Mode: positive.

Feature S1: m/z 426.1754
**HIGH (50-100%)** 264.123 [C14H18NO4+]	426.176 [C20H28NO9+ (precursor)]
**MID (10-50%)** 126.091 [C7H12NO+]	121.029 [C7H5O2+]
**LOW (0-10%)** 306.134 [C16H20NO5+]	85.029	108.081
-> Likely formula C20H27NO9 ([M+H]+, ion C20H28NO9+). (p = 0.88). RT = 191 s

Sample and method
Species: Capsicum annuum
Mass spectrometer: Orbitrap Fusion
Study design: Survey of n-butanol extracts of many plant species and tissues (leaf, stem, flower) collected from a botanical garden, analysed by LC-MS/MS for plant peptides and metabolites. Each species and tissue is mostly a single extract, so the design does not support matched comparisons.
Material: stem
Setting: botanical garden, adult live plants
Title: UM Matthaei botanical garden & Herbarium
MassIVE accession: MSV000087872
